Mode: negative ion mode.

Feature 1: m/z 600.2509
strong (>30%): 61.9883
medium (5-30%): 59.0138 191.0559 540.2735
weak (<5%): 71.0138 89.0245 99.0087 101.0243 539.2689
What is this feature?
Not annotated. Energy setting: 27.5.

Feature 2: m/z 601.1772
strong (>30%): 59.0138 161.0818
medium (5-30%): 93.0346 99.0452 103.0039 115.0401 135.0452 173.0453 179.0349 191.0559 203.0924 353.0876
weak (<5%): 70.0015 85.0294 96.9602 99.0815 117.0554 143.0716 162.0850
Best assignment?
Ion formula probably C26H33O16-. Energy setting: 27.5.
Assigned peaks: 59.0138 C2H3O2-; 93.0346 C6H5O-; 99.0452 C5H7O2-; 103.0039 C3H3O4-; 115.0401 C5H7O3-; 117.0554 C5H9O3-; 135.0452 C8H7O2-; 143.0716 C7H11O3-; 161.0818 C7H13O4-; 173.0453 C7H9O5-; 179.0349 C9H7O4-; 191.0559 C7H11O6-; 203.0924 C9H15O5-; 353.0876 C16H17O9-

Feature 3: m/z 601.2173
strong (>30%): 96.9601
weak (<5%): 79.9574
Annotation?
Unassigned. Energy setting: 27.5.

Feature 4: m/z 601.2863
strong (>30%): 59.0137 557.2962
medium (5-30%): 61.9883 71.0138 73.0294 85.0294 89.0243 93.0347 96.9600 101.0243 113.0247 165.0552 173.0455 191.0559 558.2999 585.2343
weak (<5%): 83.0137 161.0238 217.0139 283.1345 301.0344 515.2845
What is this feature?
C29H45O13-; most likely C29H46O13 as [M-H]-. No structure assigned. Energy setting: 27.5.
Assigned peaks: 59.0137 C2H3O2-; 71.0138 C3H3O2-; 73.0294 C3H5O2-; 83.0137 C4H3O2-; 85.0294 C4H5O2-; 89.0243 C3H5O3-; 93.0347 C6H5O-; 101.0243 C4H5O3-; 113.0247 C5H5O3-; 161.0238 C9H5O3-; 165.0552 C9H9O3-; 173.0455 C7H9O5-; 191.0559 C7H11O6-; 283.1345 C18H19O3-; 557.2962 C28H45O11-

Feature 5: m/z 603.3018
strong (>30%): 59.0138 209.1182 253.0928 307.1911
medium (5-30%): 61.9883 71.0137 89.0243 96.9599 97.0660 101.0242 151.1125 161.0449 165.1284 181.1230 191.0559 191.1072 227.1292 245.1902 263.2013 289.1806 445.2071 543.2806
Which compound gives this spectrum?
Composition C29H47O13-; not identified further. Energy setting: 27.5.
Assigned peaks: 59.0138 C2H3O2-; 71.0137 C3H3O2-; 89.0243 C3H5O3-; 97.0660 C6H9O-; 101.0242 C4H5O3-; 151.1125 C10H15O-; 161.0449 C6H9O5-; 165.1284 C11H17O-; 181.1230 C11H17O2-; 191.0559 C7H11O6-; 191.1072 C12H15O2-; 209.1182 C12H17O3-; 227.1292 C12H19O4-; 253.0928 C9H17O8-; 263.2013 C17H27O2-; 289.1806 C18H25O3-; 307.1911 C18H27O4-; 543.2806 C27H43O11-

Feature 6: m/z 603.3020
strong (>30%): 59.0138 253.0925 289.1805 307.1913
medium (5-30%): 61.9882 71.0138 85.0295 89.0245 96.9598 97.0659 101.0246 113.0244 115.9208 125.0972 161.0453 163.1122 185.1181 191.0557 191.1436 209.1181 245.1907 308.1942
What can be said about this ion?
Composition C29H47O13-; not identified further. Energy setting: 27.5.
Assigned peaks: 59.0138 C2H3O2-; 71.0138 C3H3O2-; 85.0295 C4H5O2-; 89.0245 C3H5O3-; 97.0659 C6H9O-; 101.0246 C4H5O3-; 113.0244 C5H5O3-; 125.0972 C8H13O-; 161.0453 C6H9O5-; 163.1122 C11H15O-; 185.1181 C10H17O3-; 191.0557 C7H11O6-; 191.1436 C13H19O-; 209.1181 C12H17O3-; 245.1907 C17H25O-; 253.0925 C9H17O8-; 289.1805 C18H25O3-; 307.1913 C18H27O4-

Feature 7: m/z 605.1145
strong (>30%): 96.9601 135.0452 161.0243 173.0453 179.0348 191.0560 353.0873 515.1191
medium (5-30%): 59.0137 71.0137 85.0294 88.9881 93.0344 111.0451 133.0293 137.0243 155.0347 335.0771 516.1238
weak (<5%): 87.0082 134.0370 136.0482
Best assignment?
C27H25O16-; most likely C27H26O16 as [M-H]-. No structure assigned. Energy setting: 27.5.
Assigned peaks: 59.0137 C2H3O2-; 71.0137 C3H3O2-; 85.0294 C4H5O2-; 87.0082 C3H3O3-; 88.9881 C2HO4-; 93.0344 C6H5O-; 111.0451 C6H7O2-; 133.0293 C8H5O2-; 135.0452 C8H7O2-; 137.0243 C7H5O3-; 155.0347 C7H7O4-; 161.0243 C9H5O3-; 173.0453 C7H9O5-; 179.0348 C9H7O4-; 191.0560 C7H11O6-; 335.0771 C16H15O8-; 353.0873 C16H17O9-; 515.1191 C25H23O12-

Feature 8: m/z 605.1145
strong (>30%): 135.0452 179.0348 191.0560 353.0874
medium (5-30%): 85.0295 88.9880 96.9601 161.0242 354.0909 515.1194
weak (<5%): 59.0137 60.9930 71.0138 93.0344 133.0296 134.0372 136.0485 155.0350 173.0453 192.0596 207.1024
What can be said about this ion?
C27H25O16-; most likely C27H26O16 as [M-H]-. No structure assigned. Energy setting: 27.5.
Assigned peaks: 85.0295 C4H5O2-; 88.9880 C2HO4-; 135.0452 C8H7O2-; 161.0242 C9H5O3-; 173.0453 C7H9O5-; 179.0348 C9H7O4-; 191.0560 C7H11O6-; 353.0874 C16H17O9-; 515.1194 C25H23O12-

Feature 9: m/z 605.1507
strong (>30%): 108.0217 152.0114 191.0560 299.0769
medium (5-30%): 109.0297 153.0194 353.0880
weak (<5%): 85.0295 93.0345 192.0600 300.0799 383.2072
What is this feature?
Formula only (level 4): C28H30O15, [M-H]-. Energy setting: 27.5.
Assigned peaks: 85.0295 C4H5O2-; 108.0217 C6H4O2-•; 109.0297 C6H5O2-; 152.0114 C7H4O4-•; 153.0194 C7H5O4-; 191.0560 C7H11O6-; 299.0769 C13H15O8-; 353.0880 C16H17O9-

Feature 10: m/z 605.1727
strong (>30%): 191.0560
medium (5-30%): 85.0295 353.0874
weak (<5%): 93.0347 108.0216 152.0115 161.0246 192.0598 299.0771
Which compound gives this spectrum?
Ion formula probably C25H33O17-. Energy setting: 27.5.
Assigned peaks: 85.0295 C4H5O2-; 191.0560 C7H11O6-; 299.0771 C13H15O8-; 353.0874 C16H17O9-

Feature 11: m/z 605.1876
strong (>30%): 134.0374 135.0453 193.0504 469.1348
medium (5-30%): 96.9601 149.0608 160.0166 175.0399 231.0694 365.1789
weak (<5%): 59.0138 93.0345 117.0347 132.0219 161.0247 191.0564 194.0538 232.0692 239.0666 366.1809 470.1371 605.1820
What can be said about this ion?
Composition C29H33O14-; not identified further. Energy setting: 27.5.
Assigned peaks: 93.0345 C6H5O-; 117.0347 C8H5O-; 134.0374 C8H6O2-•; 135.0453 C8H7O2-; 149.0608 C9H9O2-; 175.0399 C10H7O3-; 193.0504 C10H9O4-; 469.1348 C21H25O12-; 605.1820 precursor

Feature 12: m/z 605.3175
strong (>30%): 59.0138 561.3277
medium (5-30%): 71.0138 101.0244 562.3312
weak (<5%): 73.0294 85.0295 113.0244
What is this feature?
Composition C29H49O13-; not identified further. Energy setting: 27.5.
Assigned peaks: 59.0138 C2H3O2-; 71.0138 C3H3O2-; 85.0295 C4H5O2-; 101.0244 C4H5O3-; 561.3277 C28H49O11-

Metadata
Species named by the depositors: Coffea arabica
MS platform: Q Exactive
Title: Reference metabolome of Coffea arabica, several tissues, redundant spectra removed
